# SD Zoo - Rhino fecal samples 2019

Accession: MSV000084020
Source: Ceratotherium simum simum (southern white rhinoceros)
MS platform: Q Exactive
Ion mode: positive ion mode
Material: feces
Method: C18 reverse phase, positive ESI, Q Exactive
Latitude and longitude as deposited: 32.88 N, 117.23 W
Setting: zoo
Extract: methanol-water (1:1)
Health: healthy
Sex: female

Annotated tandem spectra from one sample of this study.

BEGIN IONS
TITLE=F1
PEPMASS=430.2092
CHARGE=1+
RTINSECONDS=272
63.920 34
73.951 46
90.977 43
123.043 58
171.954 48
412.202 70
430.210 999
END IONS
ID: Unknown.

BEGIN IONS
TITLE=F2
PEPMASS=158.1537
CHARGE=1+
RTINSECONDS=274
57.070 104 C4H9+ (loss of C5H11NO)
102.091 394 C5H12NO+ (loss of C4H8)
158.154 999 C9H20NO+ precursor
END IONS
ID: C9H20NO+; most likely C9H19NO as [M+H]+. No structure assigned. (p = 0.98)

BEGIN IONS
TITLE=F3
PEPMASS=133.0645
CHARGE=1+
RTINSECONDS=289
91.054 174 C7H7+ (loss of C2H2O)
99.003 113
105.070 946 C8H9+ (loss of CO)
114.039 58
122.019 180
123.080 255
131.085 75
133.065 999 C9H9O+ precursor
END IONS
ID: Ion formula C9H9O+; adduct and structure open. (p = 1.00)

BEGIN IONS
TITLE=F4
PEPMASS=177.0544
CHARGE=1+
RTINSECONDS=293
93.070 88 C7H9+ (loss of C3O3)
107.085 132
119.049 140 C8H7O+ (loss of C2H2O2)
121.101 198
145.029 109 C9H5O2+ (loss of CH4O)
149.023 999 C8H5O3+ (loss of C2H4)
154.942 95
159.116 126
172.952 147
177.054 92 C10H9O3+ precursor
END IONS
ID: Ion formula C10H9O3+; adduct and structure open. (p = 0.96).
Structure candidates for C10H10O4 [M+H-H2O]+, most likely first: Monoethyl phthalate, CCOC(=O)c1ccccc1C(=O)O, p=0.18; not listed, p=0.82

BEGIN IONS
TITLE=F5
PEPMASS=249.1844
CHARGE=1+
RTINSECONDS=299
81.070 208 C6H9+ (loss of C10H16O2)
95.086 140 C7H11+ (loss of C9H14O2)
111.044 166 C6H7O2+ (loss of C10H18)
121.101 140 C9H13+ (loss of C7H12O2)
137.060 999 C8H9O2+ (loss of C8H16)
161.096 198 C11H13O+ (loss of C5H12O)
175.111 176 C12H15O+ (loss of C4H10O)
203.179 160 C15H23+ (loss of CH2O2)
231.173 231 C16H23O+ (loss of H2O)
249.185 245 C16H25O2+ precursor
END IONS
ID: Ion formula C16H25O2+; adduct and structure open. (p = 0.99)

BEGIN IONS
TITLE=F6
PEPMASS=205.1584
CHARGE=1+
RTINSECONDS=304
81.070 181 C6H9+ (loss of C8H12O)
107.085 217 C8H11+ (loss of C6H10O)
113.964 363
131.085 265 C10H11+ (loss of C4H10O)
131.974 262
145.101 404 C11H13+ (loss of C3H8O)
159.117 193 C12H15+ (loss of C2H6O)
161.132 254 C12H17+ (loss of C2H4O)
187.148 829 C14H19+ (loss of H2O)
205.159 999 C14H21O+ precursor
END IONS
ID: Ion formula C14H21O+; adduct and structure open. (p = 1.00)

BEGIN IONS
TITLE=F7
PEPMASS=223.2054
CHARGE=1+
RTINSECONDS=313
55.055 303 C4H7+ (loss of C11H20O)
69.070 136 C5H9+ (loss of C10H18O)
81.070 149 C6H9+ (loss of C9H18O)
83.049 999 C5H7O+ (loss of C10H20)
83.086 104 C6H11+ (loss of C9H16O)
95.085 133 C7H11+ (loss of C8H16O)
111.080 152 C7H11O+ (loss of C8H16)
123.117 105 C9H15+ (loss of C6H12O)
199.996 167
223.206 313 C15H27O+ precursor
END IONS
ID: Ion formula C15H27O+; adduct and structure open. (p = 1.00)

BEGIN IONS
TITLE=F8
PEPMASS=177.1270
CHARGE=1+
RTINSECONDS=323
81.070 245 C6H9+ (loss of C6H8O)
93.070 343 C7H9+ (loss of C5H8O)
107.085 145 C8H11+ (loss of C4H6O)
117.070 165 C9H9+ (loss of C3H8O)
121.101 148 C9H13+ (loss of C3H4O)
131.085 170 C10H11+ (loss of C2H6O)
133.101 271 C10H13+ (loss of C2H4O)
135.116 149 C10H15+ (loss of C2H2O)
159.117 579 C12H15+ (loss of H2O)
177.127 999 C12H17O+ precursor
END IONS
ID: Ion formula C12H17O+; adduct and structure open. (p = 1.00)

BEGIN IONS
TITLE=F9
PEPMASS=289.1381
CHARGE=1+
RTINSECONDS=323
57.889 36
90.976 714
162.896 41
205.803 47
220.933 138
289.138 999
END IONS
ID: No annotation.

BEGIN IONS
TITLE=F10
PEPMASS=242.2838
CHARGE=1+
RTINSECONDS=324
57.070 205 C4H9+ (loss of C12H27N)
70.989 27
71.086 195 C5H11+ (loss of C11H25N)
98.943 29
130.159 90 C8H20N+ (loss of C8H16)
242.284 999 C16H36N+ precursor
END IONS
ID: Ion formula C16H36N+; adduct and structure open. Likely class: Organonitrogen compounds. (p = 1.00)

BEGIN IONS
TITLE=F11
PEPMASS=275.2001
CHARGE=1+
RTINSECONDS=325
81.070 203 C6H9+ (loss of C12H18O2)
91.054 158 C7H7+ (loss of C11H20O2)
105.070 258 C8H9+ (loss of C10H18O2)
107.085 140 C8H11+ (loss of C10H16O2)
119.086 329 C9H11+ (loss of C9H16O2)
133.101 443 C10H13+ (loss of C8H14O2)
145.101 144 C11H13+ (loss of C7H14O2)
147.117 288 C11H15+ (loss of C7H12O2)
159.117 150 C12H15+ (loss of C6H12O2)
275.200 999 C18H27O2+ precursor
END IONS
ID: Ion formula C18H27O2+; adduct and structure open. Likely class: Fatty Acyls. (p = 1.00)

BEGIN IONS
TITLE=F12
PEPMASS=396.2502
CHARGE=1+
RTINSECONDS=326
84.081 85 C5H10N+
123.041 44
155.010 48 C3H8O5P+
224.237 999 C15H30N+ (loss of C3H9O6P)
225.240 85
242.248 442 C15H32NO+ (loss of C3H7O5P)
322.215 92 C15H33NO4P+ (loss of C3H6O2)
378.240 258 C18H37NO5P+ (loss of H2O)
396.252 159 C18H39NO6P+ precursor
END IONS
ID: Level 3: related to LPE O-16:1, with -C3H6 (-42.0470 Da). Ion C18H39NO6P+, neutral C18H38NO6P. Suggests C3H6 fewer (shorter chain).

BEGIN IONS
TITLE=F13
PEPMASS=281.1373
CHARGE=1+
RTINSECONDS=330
57.034 162 C3H5O+
61.029 121 C2H5O2+
69.034 406 C4H5O+
83.049 136 C5H7O+ (loss of C10H14O4)
85.028 184 C4H5O2+ (loss of C11H16O3)
91.039 127 C3H7O3+ (loss of C12H14O2)
107.085 542 C8H11+ (loss of C7H10O5)
111.044 95 C6H7O2+ (loss of C9H14O3)
129.054 107 C6H9O3+ (loss of C9H12O2)
135.080 999 C9H11O+ (loss of C6H10O4)
END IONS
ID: Ion formula C15H21O5+; adduct and structure open. (p = 1.00).
Structure candidates for C15H22O6 [M+H-H2O]+, most likely first: Cc1ccc(C2OC(CO)C(O)C(C(O)CO)O2)cc1C, p=0.27; Cc1ccc(C2OCC(O)C(C(O)C(O)CO)O2)cc1C, p=0.09; Cc1ccc(C2OCC(O)C(C(O)C(O)CO)O2)c(C)c1, p=0.07; not listed, p=0.57

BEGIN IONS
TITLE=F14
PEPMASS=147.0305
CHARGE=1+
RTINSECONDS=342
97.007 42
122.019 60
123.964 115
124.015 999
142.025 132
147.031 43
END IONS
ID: Unknown.

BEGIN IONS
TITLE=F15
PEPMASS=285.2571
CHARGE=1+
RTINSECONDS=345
81.070 243 C6H9+
95.085 270 C7H11+ (loss of C14H22)
109.101 192 C8H13+ (loss of C13H20)
135.117 313 C10H15+ (loss of C11H18)
149.132 246 C11H17+ (loss of C10H16)
161.132 226 C12H17+ (loss of C9H16)
175.148 274 C13H19+ (loss of C8H14)
189.163 233 C14H21+ (loss of C7H12)
203.179 202 C15H23+ (loss of C6H10)
285.257 999 C21H33+ precursor
END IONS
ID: Ion formula C21H33+; adduct and structure open. Likely class: Steroids and steroid derivatives. (p = 1.00).
Structure candidates, most likely first: pregnanediol, CC(O)C1CCC2C3CCC4CC(O)CCC4(C)C3CCC12C as [M+H-2H2O]+, p=0.41; 5alpha-pregnene-3beta-ol, C=CC1CCC2C3CCC4CC(O)CCC4(C)C3CCC12C as [M+H-H2O]+, p=0.04; not listed, p=0.55

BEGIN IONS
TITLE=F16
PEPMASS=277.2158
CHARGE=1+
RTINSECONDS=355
79.054 497 C6H7+ (loss of C12H22O2)
81.070 382 C6H9+ (loss of C12H20O2)
93.070 983 C7H9+ (loss of C11H20O2)
95.085 313 C7H11+ (loss of C11H18O2)
107.085 598 C8H11+ (loss of C10H18O2)
121.101 712 C9H13+ (loss of C9H16O2)
135.117 795 C10H15+ (loss of C8H14O2)
137.059 410 C8H9O2+ (loss of C10H20)
149.132 368 C11H17+ (loss of C7H12O2)
277.216 999 C18H29O2+ precursor
END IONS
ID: Ion formula C18H29O2+; adduct and structure open. (p = 1.00)

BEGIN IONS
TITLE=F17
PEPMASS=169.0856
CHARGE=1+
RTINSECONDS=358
81.070 431 C6H9+ (loss of C3H4O3)
84.960 170
86.956 80
95.085 82 C7H11+ (loss of C2H2O3)
101.900 72
109.065 999 C7H9O+ (loss of C2H4O2)
111.044 190 C6H7O2+ (loss of C3H6O)
123.080 443 C8H11O+ (loss of CH2O2)
125.107 94
169.086 157 C9H13O3+ precursor
END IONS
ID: C9H13O3+; most likely C9H12O3 as [M+H]+. No structure assigned. (p = 0.86).
Structure candidates for C9H12O3 [M+H]+, most likely first: 3-methyl-2-(3-oxobutyl)-2H-furan-5-one, CC(=O)CCC1OC(=O)C=C1C, p=0.18; 3,5-dimethyl-5-(2-oxopropyl)furan-2-one, CC(=O)CC1(C)C=C(C)C(=O)O1, p=0.14; CC(=O)CCC1=C(C)COC1=O (in silico), p=0.07; CC(=O)CC1OC(=O)C(C)=C1C (in silico), p=0.03; not listed, p=0.58

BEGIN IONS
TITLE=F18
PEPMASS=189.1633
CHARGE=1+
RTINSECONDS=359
81.070 146 C6H9+ (loss of C8H12)
93.070 93 C7H9+ (loss of C7H12)
95.085 235 C7H11+ (loss of C7H10)
107.085 168 C8H11+ (loss of C6H10)
109.101 93 C8H13+ (loss of C6H8)
119.086 112 C9H11+ (loss of C5H10)
133.101 261 C10H13+ (loss of C4H8)
147.117 95 C11H15+ (loss of C3H6)
149.023 86
189.163 999 C14H21+ precursor
END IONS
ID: Ion formula C14H21+; adduct and structure open. (p = 1.00)

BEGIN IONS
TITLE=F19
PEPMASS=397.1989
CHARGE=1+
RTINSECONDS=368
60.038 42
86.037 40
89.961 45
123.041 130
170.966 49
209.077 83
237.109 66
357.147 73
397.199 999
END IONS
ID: Not annotated.

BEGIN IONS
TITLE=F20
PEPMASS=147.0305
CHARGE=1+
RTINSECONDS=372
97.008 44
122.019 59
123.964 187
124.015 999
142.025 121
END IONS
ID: Unknown.

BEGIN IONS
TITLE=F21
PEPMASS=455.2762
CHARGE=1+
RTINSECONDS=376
69.070 65 C5H9+
71.085 61 C5H11+
83.086 69 C6H11+
97.101 66 C7H13+
98.984 453 H4O4P+
123.042 73
155.010 999 C3H8O5P+
173.021 129 C3H10O6P+
209.080 55 C11H13O4+
229.047 103 C6H14O7P+
END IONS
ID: C21H44O8P+; most likely C21H43O8P as [M+H]+. No structure assigned. Likely class: Glycerophospholipids. (p = 0.96)

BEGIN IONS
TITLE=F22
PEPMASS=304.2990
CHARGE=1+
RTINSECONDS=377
58.066 118 C3H8N+
90.977 59
91.054 549 C7H7+
197.835 59
212.237 246 C14H30N+ (loss of C7H8)
304.299 999 C21H38N+ precursor
END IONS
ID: Benzododecinium, CCCCCCCCCCCC[N+](C)(C)Cc1ccccc1 or a close isomer (C21H38N, [M]+). Likely class: Benzene and substituted derivatives. (p = 0.96).
Structure candidates for C21H38N [M]+, most likely first: Benzododecinium, CCCCCCCCCCCC[N+](C)(C)Cc1ccccc1, p=0.96; not listed, p=0.04

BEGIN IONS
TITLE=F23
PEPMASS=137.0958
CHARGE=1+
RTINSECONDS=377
55.935 291
67.054 219 C5H7+ (loss of C4H6O)
81.070 296 C6H9+ (loss of C3H4O)
88.969 63
95.085 512 C7H11+ (loss of C2H2O)
99.926 58
109.065 133 C7H9O+ (loss of C2H4)
109.101 179 C8H13+ (loss of CO)
128.951 370
137.096 999 C9H13O+ precursor
END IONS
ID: Ion formula C9H13O+; adduct and structure open. (p = 1.00)

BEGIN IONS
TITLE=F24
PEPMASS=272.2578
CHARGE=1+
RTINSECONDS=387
57.070 57 C4H9+
62.060 999 C2H8NO+
71.086 89 C5H11+
88.125 47
97.038 41
134.085 41
197.769 50
254.247 56 C16H32NO+ (loss of H2O)
255.231 110 C16H31O2+ (loss of NH3)
272.258 137 C16H34NO2+ precursor
END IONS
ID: Fragments are those of a N-acylethanolamine. Mass fits NAE 14:0, C16H33NO2, as [M+H]+.

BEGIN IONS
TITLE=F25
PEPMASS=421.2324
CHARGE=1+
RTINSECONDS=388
51.973 29
92.966 36
94.933 40
146.981 626 C2H5NaO4P+
203.043 90 C6H13NaO4P+
221.055 177 C6H15NaO5P+
321.142 381 C12H27NaO6P+ (loss of C6H12O)
341.266 63 C18H38NaO4+ (loss of HPO3)
421.231 999 C18H39NaO7P+ precursor
END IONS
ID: C18H39NaO7P+; most likely C18H39O7P as [M+Na]+. No structure assigned. Likely class: Organic phosphoric acids and derivatives. (p = 0.99).
Structure candidates for C18H39O7P [M+Na]+, most likely first: Tri(butoxyethyl)phosphate, CCCCOCCOP(=O)(OCCOCCCC)OCCOCCCC, p=0.17; not listed, p=0.83

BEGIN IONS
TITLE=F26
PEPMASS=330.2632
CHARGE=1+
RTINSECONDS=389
57.070 64 C4H9+
69.070 96 C5H9+
76.039 999 C2H6NO2+
81.070 94 C6H9+
83.086 88 C6H11+
95.085 72 C7H11+
97.101 79 C7H13+
121.101 155 C9H13+
135.116 106 C10H15+ (loss of C8H21NO4)
312.253 124 C18H34NO3+ (loss of H2O)
END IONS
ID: 3-hydroxyhexadecanoyl glycine, C18H35NO4, [M+H]+, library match (level 2). SMILES O=C(CC(O)CCCCCCCCCCCCC)NCC(=O)O Chain isomers are possible. Compound class: Organic acids and derivatives / Carboxylic acids and derivatives.

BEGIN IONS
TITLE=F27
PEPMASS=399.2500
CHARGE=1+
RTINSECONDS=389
55.055 250 C4H7+
57.070 891 C4H9+
64.978 171
83.086 443 C6H11+
98.984 229 H4O4P+
101.096 472 C6H13O+
123.042 127
143.010 170 C2H8O5P+
199.072 999 C6H16O5P+
299.162 310 C12H28O6P+ (loss of C6H12O)
END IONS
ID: [M+H]+ of C18H39O7P: Tri(butoxyethyl)phosphate, CCCCOCCOP(=O)(OCCOCCCC)OCCOCCCC. Likely class: Organic phosphoric acids and derivatives. (p = 0.96).
Structure candidates for C18H39O7P [M+H]+, most likely first: Tri(butoxyethyl)phosphate, CCCCOCCOP(=O)(OCCOCCCC)OCCOCCCC, p=0.96; not listed, p=0.04

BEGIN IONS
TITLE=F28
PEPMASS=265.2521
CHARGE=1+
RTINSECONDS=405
69.070 691 C5H9+ (loss of C13H24O)
81.070 448 C6H9+ (loss of C12H24O)
83.085 466 C6H11+ (loss of C12H22O)
95.085 567 C7H11+ (loss of C11H22O)
97.101 322 C7H13+ (loss of C11H20O)
109.101 300 C8H13+ (loss of C10H20O)
121.101 358 C9H13+ (loss of C9H20O)
135.117 376 C10H15+ (loss of C8H18O)
247.242 540 C18H31+ (loss of H2O)
265.252 999 C18H33O+ precursor
END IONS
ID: Lipid FA 18:1 (C18H34O2, [M+H-H2O]+), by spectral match. Compound class: fatty acid.

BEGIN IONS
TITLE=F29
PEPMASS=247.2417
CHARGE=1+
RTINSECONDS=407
81.070 305 C6H9+ (loss of C12H22)
93.070 265 C7H9+ (loss of C11H22)
95.085 417 C7H11+ (loss of C11H20)
107.085 277 C8H11+ (loss of C10H20)
121.101 451 C9H13+ (loss of C9H18)
124.087 290
135.117 477 C10H15+ (loss of C8H16)
149.132 444 C11H17+ (loss of C7H14)
163.148 295 C12H19+ (loss of C6H12)
247.242 999 C18H31+ precursor
END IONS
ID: Ion formula C18H31+; adduct and structure open. (p = 1.00)

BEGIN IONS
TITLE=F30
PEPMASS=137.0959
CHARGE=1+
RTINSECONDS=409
55.935 251
67.055 214 C5H7+ (loss of C4H6O)
81.070 285 C6H9+ (loss of C3H4O)
88.969 70
95.085 531 C7H11+ (loss of C2H2O)
109.065 122 C7H9O+ (loss of C2H4)
109.101 179 C8H13+ (loss of CO)
122.072 78 C8H10O+•
128.951 334
137.096 999 C9H13O+ precursor
END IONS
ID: Ion formula C9H13O+; adduct and structure open. (p = 1.00)
